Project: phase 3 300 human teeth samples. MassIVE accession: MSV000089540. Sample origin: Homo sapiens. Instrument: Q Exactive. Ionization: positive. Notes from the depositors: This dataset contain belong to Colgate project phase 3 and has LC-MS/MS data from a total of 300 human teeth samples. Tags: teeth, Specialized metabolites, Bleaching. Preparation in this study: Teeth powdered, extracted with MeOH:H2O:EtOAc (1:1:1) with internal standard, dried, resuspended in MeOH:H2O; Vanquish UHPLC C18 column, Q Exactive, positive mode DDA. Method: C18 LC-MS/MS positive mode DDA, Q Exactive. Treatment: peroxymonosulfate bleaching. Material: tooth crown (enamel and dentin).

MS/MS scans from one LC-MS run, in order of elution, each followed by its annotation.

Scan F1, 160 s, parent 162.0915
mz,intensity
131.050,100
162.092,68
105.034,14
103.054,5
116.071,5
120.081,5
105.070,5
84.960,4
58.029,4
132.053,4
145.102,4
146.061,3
Ion formula C10H12NO+; adduct and structure open.
Annotated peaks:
- m/z 58.029 C2H4NO+ loss of C8H8
- m/z 103.054 C8H7+ loss of C2H5NO
- m/z 105.034 C7H5O+ loss of C3H7N
- m/z 105.070 C8H9+ loss of C2H3NO
- m/z 120.081 C8H10N+ loss of C2H2O
- m/z 131.050 C9H7O+ loss of CH5N
- m/z 162.092 precursor

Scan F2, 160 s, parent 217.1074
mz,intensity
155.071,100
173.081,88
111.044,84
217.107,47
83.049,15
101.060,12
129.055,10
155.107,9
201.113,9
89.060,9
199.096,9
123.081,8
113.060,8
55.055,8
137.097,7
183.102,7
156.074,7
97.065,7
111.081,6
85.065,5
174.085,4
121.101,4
Ion formula C10H17O5+; adduct and structure open.
Annotated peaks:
- m/z 55.055 C4H7+ loss of C6H10O5
- m/z 83.049 C5H7O+ loss of C5H10O4
- m/z 85.065 C5H9O+ loss of C5H8O4
- m/z 89.060 C4H9O2+ loss of C6H8O3
- m/z 97.065 C6H9O+ loss of C4H8O4
- m/z 101.060 C5H9O2+ loss of C5H8O3
- m/z 111.044 C6H7O2+ loss of C4H10O3
- m/z 111.081 C7H11O+ loss of C3H6O4
- m/z 113.060 C6H9O2+ loss of C4H8O3
- m/z 129.055 C6H9O3+ loss of C4H8O2
- m/z 137.097 C9H13O+ loss of CH4O4
- m/z 155.071 C8H11O3+ loss of C2H6O2
- m/z 155.107 C9H15O2+ loss of CH2O3
- m/z 173.081 C8H13O4+ loss of C2H4O
- m/z 199.096 C10H15O4+ loss of H2O
- m/z 217.107 precursor

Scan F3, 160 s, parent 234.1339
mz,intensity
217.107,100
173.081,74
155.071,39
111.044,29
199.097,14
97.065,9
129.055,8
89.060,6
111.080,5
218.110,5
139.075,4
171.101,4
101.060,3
Ion formula C10H20NO5+; adduct and structure open.
Annotated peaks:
- m/z 89.060 C4H9O2+ loss of C6H11NO3
- m/z 97.065 C6H9O+ loss of C4H11NO4
- m/z 111.044 C6H7O2+ loss of C4H13NO3
- m/z 111.080 C7H11O+ loss of C3H9NO4
- m/z 129.055 C6H9O3+ loss of C4H11NO2
- m/z 139.075 C8H11O2+ loss of C2H9NO3
- m/z 155.071 C8H11O3+ loss of C2H9NO2
- m/z 173.081 C8H13O4+ loss of C2H7NO
- m/z 199.097 C10H15O4+ loss of H2O + NH3
- m/z 217.107 C10H17O5+ loss of NH3

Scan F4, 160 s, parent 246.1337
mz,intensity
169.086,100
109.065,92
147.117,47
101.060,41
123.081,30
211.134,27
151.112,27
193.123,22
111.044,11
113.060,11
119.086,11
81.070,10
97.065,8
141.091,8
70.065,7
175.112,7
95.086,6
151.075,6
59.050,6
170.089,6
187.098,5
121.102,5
Ion C11H20NO5+, likely [M+NH4]+ of C11H16O5; structure open.
Annotated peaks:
- m/z 59.050 C3H7O+ loss of C8H13NO4
- m/z 81.070 C6H9+ loss of C5H11NO5
- m/z 95.086 C7H11+ loss of C4H9NO5
- m/z 97.065 C6H9O+ loss of C5H11NO4
- m/z 101.060 C5H9O2+ loss of C6H11NO3
- m/z 109.065 C7H9O+ loss of C4H11NO4
- m/z 111.044 C6H7O2+ loss of C5H13NO3
- m/z 113.060 C6H9O2+ loss of C5H11NO3
- m/z 119.086 C9H11+ loss of C2H9NO5
- m/z 121.102 C9H13+ loss of C2H7NO5
- m/z 141.091 C8H13O2+ loss of C3H7NO3
- m/z 151.075 C9H11O2+ loss of C2H9NO3
- m/z 151.112 C10H15O+ loss of CH5NO4
- m/z 169.086 C9H13O3+ loss of C2H7NO2
- m/z 187.098 C9H15O4+ loss of C2H5NO

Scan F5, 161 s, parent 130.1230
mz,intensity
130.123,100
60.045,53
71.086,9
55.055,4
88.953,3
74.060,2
Ion C7H16NO+, likely [M+H]+ of C7H15NO; structure open.
Candidates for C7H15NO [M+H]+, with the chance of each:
- N-pentylacetamide, CCCCCNC(C)=O 7%
- N-(3-Methylbutyl)acetamide, CC(=O)NCCC(C)C 4%
- something else 89%
Annotated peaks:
- m/z 55.055 C4H7+ loss of C3H9NO
- m/z 60.045 C2H6NO+ loss of C5H10
- m/z 71.086 C5H11+ loss of C2H5NO
- m/z 74.060 C3H8NO+ loss of C4H8
- m/z 130.123 precursor

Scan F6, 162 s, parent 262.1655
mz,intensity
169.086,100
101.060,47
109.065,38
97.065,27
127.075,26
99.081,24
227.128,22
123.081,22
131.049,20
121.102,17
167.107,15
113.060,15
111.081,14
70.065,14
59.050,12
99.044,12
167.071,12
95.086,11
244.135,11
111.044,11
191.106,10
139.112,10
Ion C12H24NO5+, likely [M+NH4]+ of C12H20O5; structure open.
Annotated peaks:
- m/z 59.050 C3H7O+
- m/z 95.086 C7H11+ loss of C5H13NO5
- m/z 97.065 C6H9O+ loss of C6H15NO4
- m/z 99.044 C5H7O2+ loss of C7H17NO3
- m/z 99.081 C6H11O+ loss of C6H13NO4
- m/z 101.060 C5H9O2+ loss of C7H15NO3
- m/z 109.065 C7H9O+ loss of C5H15NO4
- m/z 111.044 C6H7O2+ loss of C6H17NO3
- m/z 111.081 C7H11O+ loss of C5H13NO4
- m/z 113.060 C6H9O2+ loss of C6H15NO3
- m/z 121.102 C9H13+ loss of C3H11NO5
- m/z 127.075 C7H11O2+ loss of C5H13NO3
- m/z 131.049 C9H7O+ loss of C3H17NO4
- m/z 139.112 C9H15O+ loss of C3H9NO4
- m/z 167.071 C9H11O3+ loss of C3H13NO2
- m/z 167.107 C10H15O2+ loss of C2H9NO3
- m/z 169.086 C9H13O3+ loss of C3H11NO2
- m/z 191.106 C12H15O2+ loss of H9NO3
- m/z 227.128 C12H19O4+ loss of H2O + NH3

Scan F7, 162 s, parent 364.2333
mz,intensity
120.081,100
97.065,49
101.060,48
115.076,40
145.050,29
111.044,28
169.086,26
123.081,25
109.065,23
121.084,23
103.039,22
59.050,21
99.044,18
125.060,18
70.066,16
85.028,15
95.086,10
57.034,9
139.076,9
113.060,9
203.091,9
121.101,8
Ion formula C17H34NO7+; adduct and structure open.
Annotated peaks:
- m/z 57.034 C3H5O+
- m/z 59.050 C3H7O+
- m/z 85.028 C4H5O2+
- m/z 95.086 C7H11+
- m/z 97.065 C6H9O+
- m/z 99.044 C5H7O2+
- m/z 101.060 C5H9O2+
- m/z 103.039 C4H7O3+
- m/z 109.065 C7H9O+
- m/z 111.044 C6H7O2+
- m/z 113.060 C6H9O2+
- m/z 115.076 C6H11O2+
- m/z 121.101 C9H13+
- m/z 125.060 C7H9O2+
- m/z 139.076 C8H11O2+
- m/z 145.050 C6H9O4+
- m/z 169.086 C9H13O3+ loss of C8H21NO4
- m/z 203.091 C9H15O5+ loss of C8H19NO2

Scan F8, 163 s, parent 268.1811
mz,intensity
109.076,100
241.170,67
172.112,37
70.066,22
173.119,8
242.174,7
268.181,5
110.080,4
Ion formula C17H22N3+; adduct and structure open.
Annotated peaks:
- m/z 70.066 C4H8N+ loss of C13H14N2
- m/z 109.076 C6H9N2+ loss of C11H13N
- m/z 172.112 C12H14N+ loss of C5H8N2
- m/z 241.170 C16H21N2+ loss of HCN
- m/z 268.181 precursor

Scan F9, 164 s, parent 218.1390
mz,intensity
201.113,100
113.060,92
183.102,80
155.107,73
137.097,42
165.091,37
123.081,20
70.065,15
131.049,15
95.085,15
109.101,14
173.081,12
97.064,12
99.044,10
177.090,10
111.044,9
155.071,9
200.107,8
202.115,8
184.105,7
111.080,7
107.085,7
Ion formula C10H20NO4+; adduct and structure open.
Annotated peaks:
- m/z 95.085 C7H11+ loss of C3H9NO4
- m/z 97.064 C6H9O+ loss of C4H11NO3
- m/z 99.044 C5H7O2+ loss of C5H13NO2
- m/z 107.085 C8H11+ loss of C2H9NO4
- m/z 109.101 C8H13+ loss of C2H7NO4
- m/z 111.044 C6H7O2+ loss of C4H13NO2
- m/z 111.080 C7H11O+ loss of C3H9NO3
- m/z 113.060 C6H9O2+ loss of C4H11NO2
- m/z 137.097 C9H13O+ loss of CH7NO3
- m/z 155.071 C8H11O3+ loss of C2H9NO
- m/z 155.107 C9H15O2+ loss of CH5NO2
- m/z 165.091 C10H13O2+ loss of 2 H2O + NH3
- m/z 173.081 C8H13O4+ loss of C2H7N
- m/z 183.102 C10H15O3+ loss of H2O + NH3
- m/z 201.113 C10H17O4+ loss of NH3

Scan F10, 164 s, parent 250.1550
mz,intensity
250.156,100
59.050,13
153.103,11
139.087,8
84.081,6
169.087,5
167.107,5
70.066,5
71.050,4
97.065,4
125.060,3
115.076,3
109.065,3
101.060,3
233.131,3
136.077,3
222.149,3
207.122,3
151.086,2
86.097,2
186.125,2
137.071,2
Ion formula probably C13H20N3O2+.
Annotated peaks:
- m/z 59.050 C3H7O+ loss of C10H13N3O
- m/z 70.066 C4H8N+ loss of C9H12N2O2
- m/z 71.050 C4H7O+ loss of C9H13N3O
- m/z 84.081 C5H10N+ loss of C8H10N2O2
- m/z 86.097 C5H12N+ loss of C8H8N2O2
- m/z 97.065 C6H9O+ loss of C7H11N3O
- m/z 101.060 C5H9O2+ loss of C8H11N3
- m/z 109.065 C7H9O+ loss of C6H11N3O
- m/z 115.076 C6H11O2+ loss of C7H9N3
- m/z 125.060 C7H9O2+ loss of C6H11N3
- m/z 136.077 C8H10NO+ loss of C5H10N2O
- m/z 137.071 C7H9N2O+ loss of C6H11NO
- m/z 139.087 C7H11N2O+ loss of C6H9NO
- m/z 151.086 C8H11N2O+ loss of C5H9NO
- m/z 153.103 C8H13N2O+ loss of C5H7NO
- m/z 167.107 C10H15O2+ loss of C3H5N3
- m/z 186.125 C8H16N3O2+ loss of C5H4
- m/z 250.156 precursor

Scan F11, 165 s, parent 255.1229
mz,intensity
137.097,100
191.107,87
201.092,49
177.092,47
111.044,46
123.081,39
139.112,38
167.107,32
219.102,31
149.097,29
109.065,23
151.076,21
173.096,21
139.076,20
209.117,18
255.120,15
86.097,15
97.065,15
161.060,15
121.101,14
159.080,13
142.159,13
C13H19O5+ fits the precursor and fragments; [M+H]+ of C13H18O5. Structure not assigned.
Annotated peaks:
- m/z 97.065 C6H9O+ loss of C7H10O4
- m/z 109.065 C7H9O+ loss of C6H10O4
- m/z 111.044 C6H7O2+ loss of C7H12O3
- m/z 121.101 C9H13+ loss of C4H6O5
- m/z 137.097 C9H13O+ loss of C4H6O4
- m/z 139.076 C8H11O2+ loss of C5H8O3
- m/z 139.112 C9H15O+ loss of C4H4O4
- m/z 149.097 C10H13O+ loss of C3H6O4
- m/z 151.076 C9H11O2+ loss of C4H8O3
- m/z 159.080 C11H11O+ loss of C2H8O4
- m/z 161.060 C10H9O2+ loss of C3H10O3
- m/z 167.107 C10H15O2+ loss of C3H4O3
- m/z 173.096 C12H13O+ loss of CH6O4
- m/z 177.092 C11H13O2+ loss of C2H6O3
- m/z 191.107 C12H15O2+ loss of CH2O2 + H2O
- m/z 201.092 C13H13O2+ loss of 3 H2O
- m/z 209.117 C12H17O3+ loss of CH2O2
- m/z 219.102 C13H15O3+ loss of 2 H2O

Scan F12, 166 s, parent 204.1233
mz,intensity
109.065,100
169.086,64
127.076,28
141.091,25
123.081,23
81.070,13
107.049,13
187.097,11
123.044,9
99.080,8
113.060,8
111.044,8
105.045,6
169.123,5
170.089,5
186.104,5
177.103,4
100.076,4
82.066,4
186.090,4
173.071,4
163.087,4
Ion formula C9H18NO4+; adduct and structure open.
Annotated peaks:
- m/z 81.070 C6H9+ loss of C3H9NO4
- m/z 99.080 C6H11O+ loss of C3H7NO3
- m/z 107.049 C7H7O+ loss of C2H11NO3
- m/z 109.065 C7H9O+ loss of C2H9NO3
- m/z 111.044 C6H7O2+ loss of C3H11NO2
- m/z 113.060 C6H9O2+ loss of C3H9NO2
- m/z 123.044 C7H7O2+ loss of C2H11NO2
- m/z 127.076 C7H11O2+ loss of C2H7NO2
- m/z 141.091 C8H13O2+ loss of CH5NO2
- m/z 169.086 C9H13O3+ loss of H2O + NH3
- m/z 187.097 C9H15O4+ loss of NH3

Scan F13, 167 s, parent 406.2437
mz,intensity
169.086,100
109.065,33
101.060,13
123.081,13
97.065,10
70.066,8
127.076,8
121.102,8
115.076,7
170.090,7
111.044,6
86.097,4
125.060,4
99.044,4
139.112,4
Ion C19H36NO8+, likely [M+NH4]+ of C19H32O8; structure open.
Annotated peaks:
- m/z 97.065 C6H9O+
- m/z 101.060 C5H9O2+
- m/z 109.065 C7H9O+
- m/z 111.044 C6H7O2+
- m/z 115.076 C6H11O2+
- m/z 121.102 C9H13+
- m/z 127.076 C7H11O2+
- m/z 169.086 C9H13O3+

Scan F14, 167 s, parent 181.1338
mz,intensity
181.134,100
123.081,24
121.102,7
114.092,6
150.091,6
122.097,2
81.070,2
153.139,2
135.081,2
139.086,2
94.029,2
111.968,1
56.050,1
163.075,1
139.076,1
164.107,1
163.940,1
Ion formula C10H17N2O+; adduct and structure open.
Annotated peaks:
- m/z 56.050 C3H6N+ loss of C7H11NO
- m/z 81.070 C6H9+ loss of C4H8N2O
- m/z 94.029 C5H4NO+ loss of C5H13N
- m/z 114.092 C6H12NO+ loss of C4H5N
- m/z 121.102 C9H13+ loss of CH4N2O
- m/z 122.097 C8H12N+ loss of C2H5NO
- m/z 135.081 C9H11O+ loss of CH6N2
- m/z 139.086 C7H11N2O+ loss of C3H6
- m/z 150.091 C9H12NO+ loss of CH5N
- m/z 153.139 C9H17N2+ loss of CO
- m/z 164.107 C10H14NO+ loss of NH3
- m/z 181.134 precursor

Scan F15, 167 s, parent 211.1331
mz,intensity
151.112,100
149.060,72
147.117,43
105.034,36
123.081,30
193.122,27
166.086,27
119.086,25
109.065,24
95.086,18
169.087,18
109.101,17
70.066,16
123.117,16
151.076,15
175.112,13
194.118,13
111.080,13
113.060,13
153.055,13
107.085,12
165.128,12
Unassigned.

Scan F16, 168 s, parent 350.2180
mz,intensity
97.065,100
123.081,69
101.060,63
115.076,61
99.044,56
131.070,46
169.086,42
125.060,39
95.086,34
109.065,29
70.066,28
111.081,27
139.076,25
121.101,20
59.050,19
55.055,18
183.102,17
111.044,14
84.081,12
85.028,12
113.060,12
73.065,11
Ion formula C16H32NO7+; adduct and structure open.
Annotated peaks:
- m/z 55.055 C4H7+
- m/z 59.050 C3H7O+
- m/z 73.065 C4H9O+
- m/z 85.028 C4H5O2+
- m/z 95.086 C7H11+
- m/z 97.065 C6H9O+
- m/z 99.044 C5H7O2+
- m/z 101.060 C5H9O2+
- m/z 109.065 C7H9O+
- m/z 111.044 C6H7O2+
- m/z 111.081 C7H11O+
- m/z 113.060 C6H9O2+
- m/z 115.076 C6H11O2+
- m/z 121.101 C9H13+
- m/z 125.060 C7H9O2+
- m/z 131.070 C6H11O3+
- m/z 139.076 C8H11O2+
- m/z 169.086 C9H13O3+ loss of C7H19NO4
- m/z 183.102 C10H15O3+ loss of C6H17NO4

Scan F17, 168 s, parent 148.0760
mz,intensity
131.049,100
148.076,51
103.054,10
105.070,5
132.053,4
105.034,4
Ion formula C9H10NO+; adduct and structure open. Likely class: Cinnamic acids and derivatives.
Annotated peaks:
- m/z 103.054 C8H7+ loss of CH3NO
- m/z 105.070 C8H9+ loss of HNCO
- m/z 131.049 C9H7O+ loss of NH3
- m/z 148.076 precursor

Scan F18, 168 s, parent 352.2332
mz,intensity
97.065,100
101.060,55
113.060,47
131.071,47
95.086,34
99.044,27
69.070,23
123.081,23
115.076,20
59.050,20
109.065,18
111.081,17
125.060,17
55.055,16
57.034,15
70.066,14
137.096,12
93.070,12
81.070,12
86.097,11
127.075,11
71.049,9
Ion C16H34NO7+, likely [M+NH4]+ of C16H30O7; structure open. Likely class: Organooxygen compounds.
Annotated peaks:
- m/z 55.055 C4H7+
- m/z 57.034 C3H5O+
- m/z 59.050 C3H7O+
- m/z 69.070 C5H9+
- m/z 71.049 C4H7O+
- m/z 81.070 C6H9+
- m/z 93.070 C7H9+
- m/z 95.086 C7H11+
- m/z 97.065 C6H9O+
- m/z 99.044 C5H7O2+
- m/z 101.060 C5H9O2+
- m/z 109.065 C7H9O+
- m/z 111.081 C7H11O+
- m/z 113.060 C6H9O2+
- m/z 115.076 C6H11O2+
- m/z 125.060 C7H9O2+
- m/z 127.075 C7H11O2+
- m/z 131.071 C6H11O3+
- m/z 137.096 C9H13O+

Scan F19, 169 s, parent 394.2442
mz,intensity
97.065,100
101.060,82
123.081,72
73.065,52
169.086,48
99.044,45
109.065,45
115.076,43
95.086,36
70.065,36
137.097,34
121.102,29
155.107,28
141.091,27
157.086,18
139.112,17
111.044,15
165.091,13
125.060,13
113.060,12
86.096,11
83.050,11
Ion formula C18H36NO8+; adduct and structure open.
Annotated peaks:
- m/z 73.065 C4H9O+
- m/z 83.050 C5H7O+
- m/z 95.086 C7H11+
- m/z 97.065 C6H9O+
- m/z 99.044 C5H7O2+
- m/z 101.060 C5H9O2+
- m/z 109.065 C7H9O+
- m/z 111.044 C6H7O2+
- m/z 113.060 C6H9O2+
- m/z 115.076 C6H11O2+
- m/z 121.102 C9H13+
- m/z 125.060 C7H9O2+
- m/z 137.097 C9H13O+
- m/z 139.112 C9H15O+
- m/z 141.091 C8H13O2+
- m/z 155.107 C9H15O2+
- m/z 157.086 C8H13O3+
- m/z 165.091 C10H13O2+
- m/z 169.086 C9H13O3+

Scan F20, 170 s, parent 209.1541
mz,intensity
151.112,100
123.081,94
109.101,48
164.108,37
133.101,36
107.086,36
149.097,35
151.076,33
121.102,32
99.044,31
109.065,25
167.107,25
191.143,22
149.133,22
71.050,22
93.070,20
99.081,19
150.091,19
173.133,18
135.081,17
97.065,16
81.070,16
Ion formula C13H21O2+; adduct and structure open.
Annotated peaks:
- m/z 71.050 C4H7O+ loss of C9H14O
- m/z 81.070 C6H9+ loss of C7H12O2
- m/z 93.070 C7H9+ loss of C6H12O2
- m/z 97.065 C6H9O+ loss of C7H12O
- m/z 99.044 C5H7O2+ loss of C8H14
- m/z 99.081 C6H11O+ loss of C7H10O
- m/z 107.086 C8H11+ loss of C5H10O2
- m/z 109.065 C7H9O+ loss of C6H12O
- m/z 109.101 C8H13+ loss of C5H8O2
- m/z 121.102 C9H13+ loss of C4H8O2
- m/z 133.101 C10H13+ loss of C3H8O2
- m/z 135.081 C9H11O+ loss of C4H10O
- m/z 149.097 C10H13O+ loss of C3H8O
- m/z 149.133 C11H17+ loss of C2H4O2
- m/z 151.076 C9H11O2+ loss of C4H10
- m/z 151.112 C10H15O+ loss of C3H6O
- m/z 167.107 C10H15O2+ loss of C3H6
- m/z 173.133 C13H17+ loss of 2 H2O
- m/z 191.143 C13H19O+ loss of H2O

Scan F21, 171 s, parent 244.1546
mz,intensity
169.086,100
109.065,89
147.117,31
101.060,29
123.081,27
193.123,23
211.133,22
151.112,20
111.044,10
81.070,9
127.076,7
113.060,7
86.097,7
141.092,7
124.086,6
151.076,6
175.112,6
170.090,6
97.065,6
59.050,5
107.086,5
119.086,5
Ion C12H22NO4+, likely [M+NH4]+ of C12H18O4; structure open.
Annotated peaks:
- m/z 59.050 C3H7O+ loss of C9H15NO3
- m/z 81.070 C6H9+ loss of C6H13NO4
- m/z 97.065 C6H9O+ loss of C6H13NO3
- m/z 101.060 C5H9O2+ loss of C7H13NO2
- m/z 107.086 C8H11+ loss of C4H11NO4
- m/z 109.065 C7H9O+ loss of C5H13NO3
- m/z 111.044 C6H7O2+ loss of C6H15NO2
- m/z 113.060 C6H9O2+ loss of C6H13NO2
- m/z 119.086 C9H11+ loss of C3H11NO4
- m/z 127.076 C7H11O2+ loss of C5H11NO2
- m/z 141.092 C8H13O2+ loss of C4H9NO2
- m/z 147.117 C11H15+ loss of CH7NO4
- m/z 151.076 C9H11O2+ loss of C3H11NO2
- m/z 151.112 C10H15O+ loss of C2H7NO3
- m/z 169.086 C9H13O3+ loss of C3H9NO

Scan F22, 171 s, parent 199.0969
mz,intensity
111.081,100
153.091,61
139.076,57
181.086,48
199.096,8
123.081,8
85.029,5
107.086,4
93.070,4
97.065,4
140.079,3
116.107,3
Ion C10H15O4+, likely [M+H]+ of C10H14O4; structure open.
Annotated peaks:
- m/z 85.029 C4H5O2+ loss of C6H10O2
- m/z 111.081 C7H11O+ loss of C3H4O3
- m/z 139.076 C8H11O2+ loss of C2H4O2
- m/z 153.091 C9H13O2+ loss of CH2O2
- m/z 181.086 C10H13O3+ loss of H2O
- m/z 199.096 precursor

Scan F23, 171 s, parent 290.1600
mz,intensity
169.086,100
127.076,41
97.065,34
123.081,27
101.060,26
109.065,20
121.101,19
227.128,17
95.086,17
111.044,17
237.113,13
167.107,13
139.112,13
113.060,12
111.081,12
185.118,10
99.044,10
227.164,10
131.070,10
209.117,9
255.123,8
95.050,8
Ion C13H24NO6+, likely [M+NH4]+ of C13H20O6; structure open.
Annotated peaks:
- m/z 95.050 C6H7O+ loss of C7H17NO5
- m/z 95.086 C7H11+ loss of C6H13NO6
- m/z 97.065 C6H9O+ loss of C7H15NO5
- m/z 99.044 C5H7O2+ loss of C8H17NO4
- m/z 101.060 C5H9O2+ loss of C8H15NO4
- m/z 109.065 C7H9O+ loss of C6H15NO5
- m/z 111.044 C6H7O2+ loss of C7H17NO4
- m/z 111.081 C7H11O+ loss of C6H13NO5
- m/z 113.060 C6H9O2+ loss of C7H15NO4
- m/z 121.101 C9H13+ loss of C4H11NO6
- m/z 127.076 C7H11O2+ loss of C6H13NO4
- m/z 131.070 C6H11O3+ loss of C7H13NO3
- m/z 139.112 C9H15O+ loss of C4H9NO5
- m/z 167.107 C10H15O2+ loss of C3H9NO4
- m/z 169.086 C9H13O3+ loss of C4H11NO3
- m/z 185.118 C10H17O3+ loss of C3H7NO3
- m/z 209.117 C12H17O3+ loss of CH7NO3
- m/z 227.128 C12H19O4+ loss of CH5NO2
- m/z 237.113 C13H17O4+ loss of 2 H2O + NH3
- m/z 255.123 C13H19O5+ loss of H2O + NH3

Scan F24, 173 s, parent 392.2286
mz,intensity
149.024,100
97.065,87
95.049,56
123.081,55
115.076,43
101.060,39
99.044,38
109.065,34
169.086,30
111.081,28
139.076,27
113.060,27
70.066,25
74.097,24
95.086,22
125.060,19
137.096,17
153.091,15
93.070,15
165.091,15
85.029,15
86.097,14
Ion formula C18H34NO8+; adduct and structure open.
Annotated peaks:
- m/z 85.029 C4H5O2+
- m/z 93.070 C7H9+
- m/z 95.049 C6H7O+
- m/z 95.086 C7H11+
- m/z 97.065 C6H9O+
- m/z 99.044 C5H7O2+
- m/z 101.060 C5H9O2+
- m/z 109.065 C7H9O+
- m/z 111.081 C7H11O+
- m/z 113.060 C6H9O2+
- m/z 115.076 C6H11O2+
- m/z 125.060 C7H9O2+
- m/z 137.096 C9H13O+
- m/z 139.076 C8H11O2+
- m/z 149.024 C8H5O3+
- m/z 153.091 C9H13O2+
- m/z 165.091 C10H13O2+
- m/z 169.086 C9H13O3+

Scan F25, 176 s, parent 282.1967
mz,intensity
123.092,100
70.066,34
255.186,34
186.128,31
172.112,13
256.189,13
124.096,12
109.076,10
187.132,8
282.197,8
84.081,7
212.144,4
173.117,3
Ion formula C18H24N3+; adduct and structure open.
Annotated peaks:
- m/z 70.066 C4H8N+
- m/z 84.081 C5H10N+ loss of C13H14N2
- m/z 109.076 C6H9N2+ loss of C12H15N
- m/z 172.112 C12H14N+ loss of C6H10N2
- m/z 186.128 C13H16N+ loss of C5H8N2
- m/z 212.144 C15H18N+ loss of C3H6N2
- m/z 255.186 C17H23N2+ loss of HCN
- m/z 282.197 precursor
